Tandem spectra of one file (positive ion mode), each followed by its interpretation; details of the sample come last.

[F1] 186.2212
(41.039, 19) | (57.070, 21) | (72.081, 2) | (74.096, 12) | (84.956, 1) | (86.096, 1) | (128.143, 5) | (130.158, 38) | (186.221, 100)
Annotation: Assigned ions: 130.158 C8H20N+, 74.096 C4H12N+, 57.070 C4H9+. Neutral formula C12H27N ([M+H]+); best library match Tributylamine, SMILES C(CC)CN(CCCC)CCCC.

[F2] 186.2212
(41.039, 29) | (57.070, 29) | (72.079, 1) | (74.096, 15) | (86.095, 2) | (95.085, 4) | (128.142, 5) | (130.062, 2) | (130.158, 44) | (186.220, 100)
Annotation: Main product ions: 130.158 C8H20N+, 57.070 C4H9+, 41.039 C3H5+. The ion is C12H28N+. Class: Organonitrogen compounds.

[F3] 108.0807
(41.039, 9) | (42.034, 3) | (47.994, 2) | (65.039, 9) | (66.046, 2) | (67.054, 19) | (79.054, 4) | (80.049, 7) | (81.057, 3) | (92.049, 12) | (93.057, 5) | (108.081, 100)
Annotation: Assigned ions: 92.049 C6H6N+, 67.054 C5H7+, 41.039 C3H5+. Neutral formula C7H9N ([M+H]+); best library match 2,6-Dimethylpyridine, SMILES Cc1cccc(C)n1.

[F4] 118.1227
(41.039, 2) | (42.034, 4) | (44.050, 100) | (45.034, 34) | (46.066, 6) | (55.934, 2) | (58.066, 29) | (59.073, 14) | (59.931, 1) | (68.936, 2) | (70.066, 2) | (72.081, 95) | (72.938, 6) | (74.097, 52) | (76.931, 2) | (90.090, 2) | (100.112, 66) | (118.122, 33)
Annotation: Losses: H2O (water) to 100.112. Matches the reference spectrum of N,N-Diethylethanolamine. Formula C6H15NO, ion [M+H]+, structure CCN(CC)CCO. Regioisomers cannot be ruled out by MS2.

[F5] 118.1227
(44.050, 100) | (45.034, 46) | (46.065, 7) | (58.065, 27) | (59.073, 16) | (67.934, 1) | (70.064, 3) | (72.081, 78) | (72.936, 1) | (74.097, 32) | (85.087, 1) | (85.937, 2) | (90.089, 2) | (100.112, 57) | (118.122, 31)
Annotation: The precursor loses H2O (water) to 100.112. Neutral formula C6H15NO ([M+H]+); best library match N,N-Diethylethanolamine, SMILES C(C)N(CC)CCO.

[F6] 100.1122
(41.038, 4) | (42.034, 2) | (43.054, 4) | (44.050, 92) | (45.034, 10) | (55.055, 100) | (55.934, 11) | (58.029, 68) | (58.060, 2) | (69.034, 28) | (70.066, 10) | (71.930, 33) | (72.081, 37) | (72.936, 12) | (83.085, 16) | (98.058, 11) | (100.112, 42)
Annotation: Peaks explained: 55.055 C4H7+, 44.050 C2H6N+. Ion C6H14N+, likely [M+H]+ of C6H13N; structure open.
Structure candidates for C6H13N [M+H]+, most likely first: CC1CCCCN1, p=13% | Cyclohexylamine, NC1CCCCC1, p=6% | 2,5-dimethylpyrrolidine, CC1CCC(C)N1, p=3% | something else, p=78%

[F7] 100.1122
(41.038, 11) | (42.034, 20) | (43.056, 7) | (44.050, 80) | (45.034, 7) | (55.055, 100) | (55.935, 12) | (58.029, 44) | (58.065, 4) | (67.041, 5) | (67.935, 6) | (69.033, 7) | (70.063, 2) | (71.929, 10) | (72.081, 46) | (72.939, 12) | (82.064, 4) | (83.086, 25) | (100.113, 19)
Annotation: Main product ions: 83.086 C6H11+, 72.081 C4H10N+, 55.055 C4H7+, 44.050 C2H6N+, 42.034 C2H4N+, 41.038 C3H5+. Ion C6H14N+, likely [M+H]+ of C6H13N; structure open.
Structure candidates for C6H13N [M+H]+, most likely first: CC1CCCCN1, p=13% | Cyclohexylamine, NC1CCCCC1, p=6% | 2,5-dimethylpyrrolidine, CC1CCC(C)N1, p=3% | something else, p=78%

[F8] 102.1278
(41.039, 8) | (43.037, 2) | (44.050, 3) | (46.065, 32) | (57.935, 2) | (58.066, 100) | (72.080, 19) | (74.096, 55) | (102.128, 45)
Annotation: Peaks explained: 74.096 C4H12N+, 72.080 C4H10N+, 58.066 C3H8N+, 46.065 C2H8N+, 41.039 C3H5+. The ion is C6H16N+. Class: Organonitrogen compounds.

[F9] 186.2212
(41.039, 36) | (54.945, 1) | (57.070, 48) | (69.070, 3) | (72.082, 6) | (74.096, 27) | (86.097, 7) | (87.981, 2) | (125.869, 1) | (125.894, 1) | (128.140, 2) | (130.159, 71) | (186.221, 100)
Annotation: The ion is C12H28N+. Class: Organonitrogen compounds.

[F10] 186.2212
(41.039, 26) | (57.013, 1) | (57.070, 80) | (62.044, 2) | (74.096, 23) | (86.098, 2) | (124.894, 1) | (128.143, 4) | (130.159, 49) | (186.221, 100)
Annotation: Neutral losses: C4H8 (butene) to 130.159. [M+H]+ of Tributylamine (C12H27N); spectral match. CCCCN(CCCC)CCCC.

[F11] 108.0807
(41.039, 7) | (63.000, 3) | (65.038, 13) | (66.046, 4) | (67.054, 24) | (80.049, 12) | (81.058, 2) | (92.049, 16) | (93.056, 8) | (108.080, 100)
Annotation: Neutral losses: C2H4 (ethylene) to 80.049, C2H3N (acetonitrile) to 67.054. 2,6-Dimethylpyridine, C7H9N, [M+H]+, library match (level 2). SMILES Cc1cccc(C)n1 No standard was run, so an isomer is possible. Compound class: Organoheterocyclic compounds / Pyridines and derivatives.

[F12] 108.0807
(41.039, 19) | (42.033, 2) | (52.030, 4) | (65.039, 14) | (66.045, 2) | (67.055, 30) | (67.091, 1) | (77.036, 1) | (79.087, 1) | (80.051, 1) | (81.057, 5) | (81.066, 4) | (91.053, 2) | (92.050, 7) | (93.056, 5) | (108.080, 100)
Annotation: Formula C7H9N, ion [M+H]+. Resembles 2,6-Dimethylpyridine (Cc1cccc(C)n1) but not peak for peak; possibly an isomer. Belongs to Pyridines and derivatives.

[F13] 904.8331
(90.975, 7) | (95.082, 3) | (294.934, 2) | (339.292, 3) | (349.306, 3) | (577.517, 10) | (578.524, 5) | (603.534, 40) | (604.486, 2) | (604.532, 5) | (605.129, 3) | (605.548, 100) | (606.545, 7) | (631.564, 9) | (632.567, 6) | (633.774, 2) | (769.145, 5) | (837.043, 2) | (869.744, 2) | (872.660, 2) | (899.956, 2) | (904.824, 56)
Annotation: Assigned ions: 605.548 C39H73O4+, 603.534 C39H71O4+, 577.517 C37H69O4+. Level 3: TG 54:2 | C57H106O6 | [M+NH4]+.

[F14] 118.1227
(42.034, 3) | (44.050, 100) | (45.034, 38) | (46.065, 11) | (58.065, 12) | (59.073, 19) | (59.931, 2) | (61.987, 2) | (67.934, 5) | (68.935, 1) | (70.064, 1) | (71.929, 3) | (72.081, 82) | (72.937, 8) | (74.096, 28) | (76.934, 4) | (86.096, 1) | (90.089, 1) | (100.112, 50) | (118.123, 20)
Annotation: Fragment formulas: 72.081 C4H10N+, 44.050 C2H6N+. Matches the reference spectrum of N,N-Diethylethanolamine. Formula C6H15NO, ion [M+H]+, structure CCN(CC)CCO. (Organic nitrogen compounds / Organonitrogen compounds).

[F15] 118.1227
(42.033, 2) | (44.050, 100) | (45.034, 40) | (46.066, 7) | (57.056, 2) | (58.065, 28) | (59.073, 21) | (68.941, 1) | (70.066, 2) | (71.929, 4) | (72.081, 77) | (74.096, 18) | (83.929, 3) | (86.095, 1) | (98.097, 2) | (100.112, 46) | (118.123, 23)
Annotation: Peaks explained: 100.112 C6H14N+, 72.081 C4H10N+, 45.034 C2H5O+, 44.050 C2H6N+. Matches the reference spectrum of N,N-Diethylethanolamine. Formula C6H15NO, ion [M+H]+, structure CCN(CC)CCO. Belongs to Organic nitrogen compounds > Organonitrogen compounds.

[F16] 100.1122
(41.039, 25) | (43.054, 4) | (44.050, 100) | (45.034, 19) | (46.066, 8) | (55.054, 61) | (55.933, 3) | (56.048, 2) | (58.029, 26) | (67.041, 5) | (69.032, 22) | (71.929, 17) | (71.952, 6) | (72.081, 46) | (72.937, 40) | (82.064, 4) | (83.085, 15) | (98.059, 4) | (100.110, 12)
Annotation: Ion C6H14N+, likely [M+H]+ of C6H13N; structure open.
Structure candidates for C6H13N [M+H]+, most likely first: CC1CCCCN1, p=13% | Cyclohexylamine, NC1CCCCC1, p=6% | 2,5-dimethylpyrrolidine, CC1CCC(C)N1, p=3% | something else, p=78%

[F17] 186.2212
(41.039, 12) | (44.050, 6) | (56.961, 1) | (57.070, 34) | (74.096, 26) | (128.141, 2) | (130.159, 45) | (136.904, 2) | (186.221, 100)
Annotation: Assigned ions: 130.159 C8H20N+, 74.096 C4H12N+, 57.070 C4H9+, 41.039 C3H5+. The ion is C12H28N+. Class: Organonitrogen compounds.

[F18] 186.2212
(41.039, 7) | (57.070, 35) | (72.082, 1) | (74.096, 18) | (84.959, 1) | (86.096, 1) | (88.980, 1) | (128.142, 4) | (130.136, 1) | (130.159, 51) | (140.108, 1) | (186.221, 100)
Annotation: Main product ions: 130.159 C8H20N+, 57.070 C4H9+. The ion is C12H28N+. Class: Organonitrogen compounds.

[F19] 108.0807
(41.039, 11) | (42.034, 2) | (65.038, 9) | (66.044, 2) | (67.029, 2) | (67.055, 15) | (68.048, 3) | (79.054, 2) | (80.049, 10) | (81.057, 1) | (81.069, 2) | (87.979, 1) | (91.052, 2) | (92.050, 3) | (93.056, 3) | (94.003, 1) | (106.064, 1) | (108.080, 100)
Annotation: The precursor loses C2H4 (ethylene) to 80.049, C2H3N (acetonitrile) to 67.055. [M+H]+ of C7H9N. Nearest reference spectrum 2,6-Dimethylpyridine, Cc1cccc(C)n1; the fit is partial, so an isomer is as likely. Compound class: Organoheterocyclic compounds > Pyridines and derivatives.

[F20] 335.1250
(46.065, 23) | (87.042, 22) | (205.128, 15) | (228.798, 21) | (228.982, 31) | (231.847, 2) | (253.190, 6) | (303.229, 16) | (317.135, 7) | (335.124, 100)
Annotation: No annotation.

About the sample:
Sample origin: Homo sapiens
Instrument: 6545 Q-TOF LC/MS
Study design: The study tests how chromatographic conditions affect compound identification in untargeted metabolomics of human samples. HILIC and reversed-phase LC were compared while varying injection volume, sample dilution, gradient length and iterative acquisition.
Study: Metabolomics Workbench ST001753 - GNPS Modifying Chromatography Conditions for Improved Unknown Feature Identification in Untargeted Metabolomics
Keywords: GNPS
MassIVE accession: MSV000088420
